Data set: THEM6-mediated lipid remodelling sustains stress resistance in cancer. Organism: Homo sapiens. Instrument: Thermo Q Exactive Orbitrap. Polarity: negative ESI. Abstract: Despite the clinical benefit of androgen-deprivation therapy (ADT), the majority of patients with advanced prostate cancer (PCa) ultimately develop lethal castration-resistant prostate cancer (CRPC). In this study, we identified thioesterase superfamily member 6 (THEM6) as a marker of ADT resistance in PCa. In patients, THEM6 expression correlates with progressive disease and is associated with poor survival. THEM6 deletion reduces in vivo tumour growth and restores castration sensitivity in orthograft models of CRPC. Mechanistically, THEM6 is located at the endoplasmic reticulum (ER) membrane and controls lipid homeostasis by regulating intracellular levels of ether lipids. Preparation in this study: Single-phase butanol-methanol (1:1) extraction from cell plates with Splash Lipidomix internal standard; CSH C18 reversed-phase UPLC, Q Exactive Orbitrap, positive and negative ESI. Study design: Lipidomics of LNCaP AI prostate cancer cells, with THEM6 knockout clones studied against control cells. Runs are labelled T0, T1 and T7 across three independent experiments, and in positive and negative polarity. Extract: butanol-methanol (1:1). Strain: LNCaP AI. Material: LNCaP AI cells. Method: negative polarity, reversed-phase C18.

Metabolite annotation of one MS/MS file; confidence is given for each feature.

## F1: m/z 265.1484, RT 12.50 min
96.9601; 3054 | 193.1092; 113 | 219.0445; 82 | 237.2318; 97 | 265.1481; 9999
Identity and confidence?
Ion C12H25O4S-, likely [M-H]- of C12H26O4S; structure open.
Peak assignments: 96.9601 HO4S- | 265.1481 precursor
Ranked candidates for C12H26O4S [M-H]-: Dodecyl sulfate, CCCCCCCCCCCCOS(=O)(=O)O: 0.30 | dodecan-5-yl hydrogen sulfate, CCCCCCCC(CCCC)OS(=O)(=O)O: 0.04 | 2-butyloctyl hydrogen sulfate, CCCCCCC(CCCC)COS(=O)(=O)O: 0.03 | dodecan-4-yl hydrogen sulfate, CCCCCCCCC(CCC)OS(=O)(=O)O: 0.03 | other: 0.60

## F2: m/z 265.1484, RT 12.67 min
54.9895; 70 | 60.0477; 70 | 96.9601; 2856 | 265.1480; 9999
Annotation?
Ion C12H25O4S-, likely [M-H]- of C12H26O4S; structure open. Class: Organic sulfuric acids and derivatives.
Peak assignments: 96.9601 HO4S- | 265.1480 precursor
Ranked candidates for C12H26O4S [M-H]-: Dodecyl sulfate, CCCCCCCCCCCCOS(=O)(=O)O: 0.30 | dodecan-5-yl hydrogen sulfate, CCCCCCCC(CCCC)OS(=O)(=O)O: 0.04 | dodecan-4-yl hydrogen sulfate, CCCCCCCCC(CCC)OS(=O)(=O)O: 0.04 | dodecan-6-yl hydrogen sulfate, CCCCCCC(CCCCC)OS(=O)(=O)O: 0.03 | 2-methylundecyl hydrogen sulfate, CCCCCCCCCC(C)COS(=O)(=O)O: 0.03 | other: 0.56

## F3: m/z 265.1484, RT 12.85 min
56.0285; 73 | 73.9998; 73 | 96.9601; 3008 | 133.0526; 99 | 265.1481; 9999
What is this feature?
Ion C12H25O4S-, likely [M-H]- of C12H26O4S; structure open. Class: Organic sulfuric acids and derivatives.
Peak assignments: 96.9601 HO4S- | 265.1481 precursor
Ranked candidates for C12H26O4S [M-H]-: Dodecyl sulfate, CCCCCCCCCCCCOS(=O)(=O)O: 0.30 | dodecan-5-yl hydrogen sulfate, CCCCCCCC(CCCC)OS(=O)(=O)O: 0.04 | dodecan-4-yl hydrogen sulfate, CCCCCCCCC(CCC)OS(=O)(=O)O: 0.03 | other: 0.63

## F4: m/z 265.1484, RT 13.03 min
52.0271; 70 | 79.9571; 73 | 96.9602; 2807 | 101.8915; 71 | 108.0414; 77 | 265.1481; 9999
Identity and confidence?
Ion C12H25O4S-, likely [M-H]- of C12H26O4S; structure open. Class: Organic sulfuric acids and derivatives.
Peak assignments: 96.9602 HO4S- | 265.1481 precursor
Ranked candidates for C12H26O4S [M-H]-: Dodecyl sulfate, CCCCCCCCCCCCOS(=O)(=O)O: 0.27 | dodecan-6-yl hydrogen sulfate, CCCCCCC(CCCCC)OS(=O)(=O)O: 0.06 | dodecan-5-yl hydrogen sulfate, CCCCCCCC(CCCC)OS(=O)(=O)O: 0.06 | 7-methylundecyl hydrogen sulfate, CCCCC(C)CCCCCCOS(=O)(=O)O: 0.05 | 2-methylundecyl hydrogen sulfate, CCCCCCCCCC(C)COS(=O)(=O)O: 0.05 | other: 0.51

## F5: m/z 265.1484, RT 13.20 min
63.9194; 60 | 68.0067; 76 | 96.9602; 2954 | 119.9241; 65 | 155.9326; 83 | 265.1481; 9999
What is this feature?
Ion C12H25O4S-, likely [M-H]- of C12H26O4S; structure open. Class: Organic sulfuric acids and derivatives.
Peak assignments: 96.9602 HO4S- | 265.1481 precursor
Ranked candidates for C12H26O4S [M-H]-: Dodecyl sulfate, CCCCCCCCCCCCOS(=O)(=O)O: 0.30 | dodecan-5-yl hydrogen sulfate, CCCCCCCC(CCCC)OS(=O)(=O)O: 0.04 | dodecan-4-yl hydrogen sulfate, CCCCCCCCC(CCC)OS(=O)(=O)O: 0.03 | other: 0.63

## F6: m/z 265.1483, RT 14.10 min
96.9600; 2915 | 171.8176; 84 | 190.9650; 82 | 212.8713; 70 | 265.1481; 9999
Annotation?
Ion C12H25O4S-, likely [M-H]- of C12H26O4S; structure open. Class: Organic sulfuric acids and derivatives.
Peak assignments: 96.9600 HO4S- | 265.1481 precursor
Ranked candidates for C12H26O4S [M-H]-: Dodecyl sulfate, CCCCCCCCCCCCOS(=O)(=O)O: 0.30 | dodecan-5-yl hydrogen sulfate, CCCCCCCC(CCCC)OS(=O)(=O)O: 0.04 | dodecan-4-yl hydrogen sulfate, CCCCCCCCC(CCC)OS(=O)(=O)O: 0.03 | other: 0.63

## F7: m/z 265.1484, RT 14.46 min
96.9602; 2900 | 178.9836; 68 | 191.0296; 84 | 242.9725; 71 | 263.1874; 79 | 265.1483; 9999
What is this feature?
Ion C12H25O4S-, likely [M-H]- of C12H26O4S; structure open. Class: Organic sulfuric acids and derivatives.
Peak assignments: 96.9602 HO4S- | 265.1483 precursor
Ranked candidates for C12H26O4S [M-H]-: Dodecyl sulfate, CCCCCCCCCCCCOS(=O)(=O)O: 0.30 | dodecan-5-yl hydrogen sulfate, CCCCCCCC(CCCC)OS(=O)(=O)O: 0.04 | dodecan-4-yl hydrogen sulfate, CCCCCCCCC(CCC)OS(=O)(=O)O: 0.03 | other: 0.63

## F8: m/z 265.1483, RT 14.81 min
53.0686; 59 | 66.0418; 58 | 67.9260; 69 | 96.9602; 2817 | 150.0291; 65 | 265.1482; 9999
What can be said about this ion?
Ion C12H25O4S-, likely [M-H]- of C12H26O4S; structure open. Class: Organic sulfuric acids and derivatives.
Peak assignments: 96.9602 HO4S- | 265.1482 precursor
Ranked candidates for C12H26O4S [M-H]-: Dodecyl sulfate, CCCCCCCCCCCCOS(=O)(=O)O: 0.30 | dodecan-5-yl hydrogen sulfate, CCCCCCCC(CCCC)OS(=O)(=O)O: 0.04 | dodecan-4-yl hydrogen sulfate, CCCCCCCCC(CCC)OS(=O)(=O)O: 0.03 | other: 0.63

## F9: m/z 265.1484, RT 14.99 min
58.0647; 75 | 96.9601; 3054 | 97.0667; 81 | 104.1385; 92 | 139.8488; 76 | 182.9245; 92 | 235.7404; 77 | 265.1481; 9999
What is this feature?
Ion C12H25O4S-, likely [M-H]- of C12H26O4S; structure open.
Peak assignments: 96.9601 HO4S- | 265.1481 precursor
Ranked candidates for C12H26O4S [M-H]-: Dodecyl sulfate, CCCCCCCCCCCCOS(=O)(=O)O: 0.30 | dodecan-5-yl hydrogen sulfate, CCCCCCCC(CCCC)OS(=O)(=O)O: 0.04 | dodecan-4-yl hydrogen sulfate, CCCCCCCCC(CCC)OS(=O)(=O)O: 0.03 | other: 0.63

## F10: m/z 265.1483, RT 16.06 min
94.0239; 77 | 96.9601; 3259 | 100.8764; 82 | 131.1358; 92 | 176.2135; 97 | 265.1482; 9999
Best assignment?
Ion C12H25O4S-, likely [M-H]- of C12H26O4S; structure open. Class: Organic sulfuric acids and derivatives.
Peak assignments: 96.9601 HO4S- | 265.1482 precursor
Ranked candidates for C12H26O4S [M-H]-: Dodecyl sulfate, CCCCCCCCCCCCOS(=O)(=O)O: 0.30 | dodecan-5-yl hydrogen sulfate, CCCCCCCC(CCCC)OS(=O)(=O)O: 0.04 | dodecan-4-yl hydrogen sulfate, CCCCCCCCC(CCC)OS(=O)(=O)O: 0.03 | other: 0.63

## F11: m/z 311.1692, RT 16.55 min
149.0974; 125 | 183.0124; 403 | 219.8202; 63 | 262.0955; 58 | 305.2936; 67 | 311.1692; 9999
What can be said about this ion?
Ion C17H27O3S-, likely [M-H]- of C17H28O3S; structure open.
Peak assignments: 149.0974 C10H13O- | 183.0124 C8H7O3S- | 311.1692 precursor
Ranked candidates for C17H28O3S [M-H]-: 4-undecan-3-ylbenzenesulfonic acid, CCCCCCCCC(CC)c1ccc(S(=O)(=O)O)cc1: 0.10 | 4-undecylbenzenesulfonic acid, CCCCCCCCCCCc1ccc(S(=O)(=O)O)cc1: 0.07 | C11-LAS, CCCCCCC(CCCC)c1ccc(S(=O)(=O)O)cc1: 0.05 | other: 0.78

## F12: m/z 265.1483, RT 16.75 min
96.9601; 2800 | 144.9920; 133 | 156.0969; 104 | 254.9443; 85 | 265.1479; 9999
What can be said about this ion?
Ion C12H25O4S-, likely [M-H]- of C12H26O4S; structure open. Class: Organic sulfuric acids and derivatives.
Peak assignments: 96.9601 HO4S- | 265.1479 precursor
Ranked candidates for C12H26O4S [M-H]-: Dodecyl sulfate, CCCCCCCCCCCCOS(=O)(=O)O: 0.30 | dodecan-5-yl hydrogen sulfate, CCCCCCCC(CCCC)OS(=O)(=O)O: 0.04 | dodecan-4-yl hydrogen sulfate, CCCCCCCCC(CCC)OS(=O)(=O)O: 0.03 | other: 0.63

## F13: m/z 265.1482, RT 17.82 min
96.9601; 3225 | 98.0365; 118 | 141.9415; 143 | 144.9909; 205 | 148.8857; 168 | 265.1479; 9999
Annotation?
Composition C12H25O4S-; not identified further. Class: Organic sulfuric acids and derivatives.
Peak assignments: 96.9601 HO4S- | 265.1479 precursor
Ranked candidates for C12H26O4S [M-H]-: Dodecyl sulfate, CCCCCCCCCCCCOS(=O)(=O)O: 0.14 | other: 0.86

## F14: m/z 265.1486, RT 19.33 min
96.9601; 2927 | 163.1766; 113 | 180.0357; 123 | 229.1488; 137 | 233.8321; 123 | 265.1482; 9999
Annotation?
Ion C12H25O4S-, likely [M-H]- of C12H26O4S; structure open.
Peak assignments: 96.9601 HO4S- | 265.1482 precursor
Ranked candidates for C12H26O4S [M-H]-: Dodecyl sulfate, CCCCCCCCCCCCOS(=O)(=O)O: 0.30 | dodecan-5-yl hydrogen sulfate, CCCCCCCC(CCCC)OS(=O)(=O)O: 0.05 | dodecan-4-yl hydrogen sulfate, CCCCCCCCC(CCC)OS(=O)(=O)O: 0.04 | dodecan-6-yl hydrogen sulfate, CCCCCCC(CCCCC)OS(=O)(=O)O: 0.03 | other: 0.58

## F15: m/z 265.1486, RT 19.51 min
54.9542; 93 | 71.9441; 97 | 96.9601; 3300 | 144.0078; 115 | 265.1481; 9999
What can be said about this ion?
Ion C12H25O4S-, likely [M-H]- of C12H26O4S; structure open. Class: Organic sulfuric acids and derivatives.
Peak assignments: 96.9601 HO4S- | 265.1481 precursor
Ranked candidates for C12H26O4S [M-H]-: Dodecyl sulfate, CCCCCCCCCCCCOS(=O)(=O)O: 0.30 | dodecan-5-yl hydrogen sulfate, CCCCCCCC(CCCC)OS(=O)(=O)O: 0.04 | dodecan-4-yl hydrogen sulfate, CCCCCCCCC(CCC)OS(=O)(=O)O: 0.03 | other: 0.63
